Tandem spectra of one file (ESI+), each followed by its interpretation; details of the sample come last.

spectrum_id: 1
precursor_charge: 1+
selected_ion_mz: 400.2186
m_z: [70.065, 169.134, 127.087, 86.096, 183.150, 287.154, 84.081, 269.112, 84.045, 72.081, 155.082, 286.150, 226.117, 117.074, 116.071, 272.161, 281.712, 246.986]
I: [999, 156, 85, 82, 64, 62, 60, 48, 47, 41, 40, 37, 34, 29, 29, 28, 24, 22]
annotation: ["C4H8N+", "C9H17N2O+", "C6H11N2O+", "C5H12N+", "C10H19N2O+", null, "C5H10N+", null, "C4H6NO+", "C4H10N+", null, null, null, null, null, null, null, null]
Interpretation: Ion C17H30N5O6+, likely [M+H]+ of C17H29N5O6; structure open. Eluted at 426 s. CE 50.
Possible structures for C17H29N5O6 [M+H]+ (probability): CC(N)C(=O)NCC(=O)N1CCCC1C(=O)NC(C(=O)NCC(=O)O)C(C)C (in silico) (0.15); CC(NC(=O)CN)C(=O)N1CCCC1C(=O)NC(C(=O)NCC(=O)O)C(C)C (in silico) (0.03); not listed (0.82)

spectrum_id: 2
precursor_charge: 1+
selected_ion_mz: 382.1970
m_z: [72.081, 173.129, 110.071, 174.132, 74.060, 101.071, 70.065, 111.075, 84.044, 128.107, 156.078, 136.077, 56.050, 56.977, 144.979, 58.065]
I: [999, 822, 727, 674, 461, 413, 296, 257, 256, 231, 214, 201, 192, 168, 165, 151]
annotation: ["C4H10N+", "C8H17N2O2+", "C5H8N3+", null, "C3H8NO+", "C4H9N2O+", "C4H8N+", null, "C4H6NO+", "C7H14NO+", null, null, "C3H6N+", null, null, "C3H8N+"]
Interpretation: Ion C18H28N3O6+, likely [M+H]+ of C18H27N3O6; structure open. Eluted at 426 s. CE 50.
Possible structures for C18H27N3O6 [M+H]+ (probability): Thr-Val-Tyr, CC(C)C(NC(=O)C(N)C(C)O)C(=O)NC(Cc1ccc(O)cc1)C(=O)O (0.45); Val-Thr-Tyr, CC(C)C(N)C(=O)NC(C(=O)NC(Cc1ccc(O)cc1)C(=O)O)C(C)O (0.03); not listed (0.52)

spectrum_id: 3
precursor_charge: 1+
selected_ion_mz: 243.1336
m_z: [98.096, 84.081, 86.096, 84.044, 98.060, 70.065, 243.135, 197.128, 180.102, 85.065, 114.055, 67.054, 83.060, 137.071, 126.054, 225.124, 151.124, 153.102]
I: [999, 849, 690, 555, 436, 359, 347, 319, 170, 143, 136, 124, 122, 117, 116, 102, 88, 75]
annotation: ["C6H12N+", "C5H10N+", "C5H12N+", "C4H6NO+", "C5H8NO+", "C4H8N+", "C11H19N2O4+ (precursor)", "C10H17N2O2+ loss of CH2O2", "C10H14NO2+ loss of CH5NO2", "C5H9O+", "C5H8NO2+", "C5H7+", "C4H7N2+", "C7H9N2O+", "C6H8NO2+", "C11H17N2O3+ loss of H2O", "C9H15N2+ loss of C2H4O4", "C8H13N2O+ loss of C3H6O3"]
Interpretation: Ion formula C11H19N2O4+; adduct and structure open. Eluted at 426 s. CE 50.

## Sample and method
Instrument: Thermo Orbitrap Exploris 240
Run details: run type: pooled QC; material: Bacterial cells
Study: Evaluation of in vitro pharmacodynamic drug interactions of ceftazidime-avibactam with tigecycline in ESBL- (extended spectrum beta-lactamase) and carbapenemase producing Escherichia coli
